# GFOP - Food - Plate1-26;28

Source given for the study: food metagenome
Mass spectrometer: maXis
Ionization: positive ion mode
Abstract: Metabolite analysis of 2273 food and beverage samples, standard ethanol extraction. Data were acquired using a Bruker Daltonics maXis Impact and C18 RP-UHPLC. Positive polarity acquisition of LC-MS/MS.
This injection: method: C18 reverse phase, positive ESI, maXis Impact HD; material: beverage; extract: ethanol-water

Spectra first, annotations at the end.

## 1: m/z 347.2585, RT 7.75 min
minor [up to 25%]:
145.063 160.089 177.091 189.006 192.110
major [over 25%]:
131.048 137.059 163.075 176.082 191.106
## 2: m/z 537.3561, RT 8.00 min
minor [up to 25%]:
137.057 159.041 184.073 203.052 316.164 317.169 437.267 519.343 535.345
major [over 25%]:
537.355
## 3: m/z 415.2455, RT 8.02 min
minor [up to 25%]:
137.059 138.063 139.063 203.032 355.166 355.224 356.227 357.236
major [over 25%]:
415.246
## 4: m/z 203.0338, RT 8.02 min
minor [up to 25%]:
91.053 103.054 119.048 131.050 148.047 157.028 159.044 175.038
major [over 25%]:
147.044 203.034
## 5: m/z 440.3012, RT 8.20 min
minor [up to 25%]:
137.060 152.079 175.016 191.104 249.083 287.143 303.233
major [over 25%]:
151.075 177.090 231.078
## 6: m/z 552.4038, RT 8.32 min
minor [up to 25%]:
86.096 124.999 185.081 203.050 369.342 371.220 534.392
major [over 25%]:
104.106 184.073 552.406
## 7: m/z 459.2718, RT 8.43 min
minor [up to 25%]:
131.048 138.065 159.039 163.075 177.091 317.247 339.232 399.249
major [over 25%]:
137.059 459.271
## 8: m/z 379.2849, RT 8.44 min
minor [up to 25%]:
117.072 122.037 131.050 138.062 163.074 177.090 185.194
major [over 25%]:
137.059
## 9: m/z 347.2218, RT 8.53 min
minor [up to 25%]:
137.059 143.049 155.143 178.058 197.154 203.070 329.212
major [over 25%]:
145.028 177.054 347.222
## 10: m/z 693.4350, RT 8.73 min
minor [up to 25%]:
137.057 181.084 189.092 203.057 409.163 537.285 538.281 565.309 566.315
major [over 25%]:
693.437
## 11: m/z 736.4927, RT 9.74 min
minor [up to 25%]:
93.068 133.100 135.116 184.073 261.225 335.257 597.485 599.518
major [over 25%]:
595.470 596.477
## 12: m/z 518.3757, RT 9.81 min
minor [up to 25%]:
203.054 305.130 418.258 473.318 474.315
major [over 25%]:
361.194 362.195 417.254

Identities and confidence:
1 (347.2585): The ion is C22H35O3+. Confidence 1.00.
Peaks:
- 131.048 C9H7O+
- 137.059 C8H9O2+
- 163.075 C10H11O2+
- 176.082 C11H12O2+•
- 177.091 C11H13O2+
- 191.106 C12H15O2+
2 (537.3561): Not annotated.
3 (415.2455): Ion C23H36NaO5+, likely [M+Na]+ of C23H36O5; structure open.
Chance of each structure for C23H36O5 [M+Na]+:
- 0.11 CCCCCCCCCC(CC(=O)CCc1ccc(O)c(OC)c1)OC(C)=O
- 0.89 not listed
Peaks:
- 137.059 C8H9O2+
- 203.032 C9H8NaO4+
- 355.224 C21H32NaO3+ (C2H4O2 lost)
- 415.246 C23H36NaO5+ precursor
4 (203.0338): Ion C11H7O4+, likely [M+H]+ of C11H6O4; structure open. Likely class: Coumarins and derivatives. Confidence 1.00.
Chance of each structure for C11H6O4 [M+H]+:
- 0.30 Xanthotoxol, O=c1ccc2cc3ccoc3c(O)c2o1
- 0.08 Bergaptol, O=c1ccc2c(O)c3ccoc3cc2o1
- 0.62 not listed
Peaks:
- 103.054 C8H7+ (C3O4 lost)
- 119.048 C8H7O+ (C3O3 lost)
- 131.050 C9H7O+ (C2O3 lost)
- 147.044 C9H7O2+ (C2O2 lost)
- 159.044 C10H7O2+ (CO2 lost)
- 175.038 C10H7O3+ (CO lost)
- 203.034 C11H7O4+ precursor
5 (440.3012): Ion C24H42NO6+, likely [M+NH4]+ of C24H38O6; structure open. Likely class: Fatty Acyls. Another ion of the same compound would help confirm this.
Peaks:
- 151.075 C9H11O2+
- 177.090 C11H13O2+
6 (552.4038): Level 3: LPC 20:0 | C28H58NO7P | [M+H]+.
Peaks:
- 86.096 C5H12N+
- 104.106 C5H14NO+
- 124.999 C2H6O4P+
- 184.073 C5H15NO4P+
- 185.081 C9H13O4+
- 371.220 C16H36O7P+
- 534.392 C28H57NO6P+ (H2O lost)
- 552.406 C28H59NO7P+ precursor
7 (459.2718): Ion C25H40NaO6+, likely [M+Na]+ of C25H40O6; structure open. Likely class: Fatty Acyls.
Chance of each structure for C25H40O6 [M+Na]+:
- 0.45 diacetoxy-10-gingerdiol, CCCCCCCCCC(CC(CCc1ccc(O)c(OC)c1)OC(C)=O)OC(C)=O
- 0.03 CCCCCC(CCC)C(CC(CCc1ccc(O)c(OC)c1)OC(C)=O)OC(C)=O (in silico)
- 0.52 not listed
Peaks:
- 137.059 C8H9O2+
- 163.075 C10H11O2+
- 177.091 C11H13O2+
- 317.247 C21H33O2+
- 339.232 C23H31O2+
- 399.249 C23H36NaO4+ (C2H4O2 lost)
- 459.271 C25H40NaO6+ precursor
8 (379.2849): Ion C23H39O4+, likely [M+H]+ of C23H38O4; structure open. Likely class: Phenols.
Chance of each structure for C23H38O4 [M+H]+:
- 0.13 CCCCCCCCCCCC(=O)CC(O)CCc1ccc(O)c(OC)c1 (in silico)
- 0.08 5-ethoxy-1-(4-hydroxy-3-methoxyphenyl)tetradecan-3-one, CCCCCCCCCC(CC(=O)CCc1ccc(O)c(OC)c1)OCC
- 0.79 not listed
Peaks:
- 137.059 C8H9O2+
- 177.090 C11H13O2+
9 (347.2218): The ion is C21H31O4+. Confidence 1.00.
Peaks:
- 137.059 C8H9O2+
- 143.049 C10H7O+
- 145.028 C9H5O2+
- 155.143 C10H19O+
- 177.054 C10H9O3+
- 197.154 C12H21O2+
- 203.070 C12H11O3+
- 329.212 C21H29O3+ (H2O lost)
- 347.222 C21H31O4+ precursor
10 (693.4350): Unassigned.
11 (736.4927): The ion is C41H71NO8P+. Likely class: Glycerophospholipids.
Peaks:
- 133.100 C10H13+
- 135.116 C10H15+
- 184.073 C5H15NO4P+
- 335.257 C21H35O3+
- 595.470 C39H63O4+
- 596.477 C35H67NO4P+
- 597.485 C39H65O4+
12 (518.3757): Unassigned.
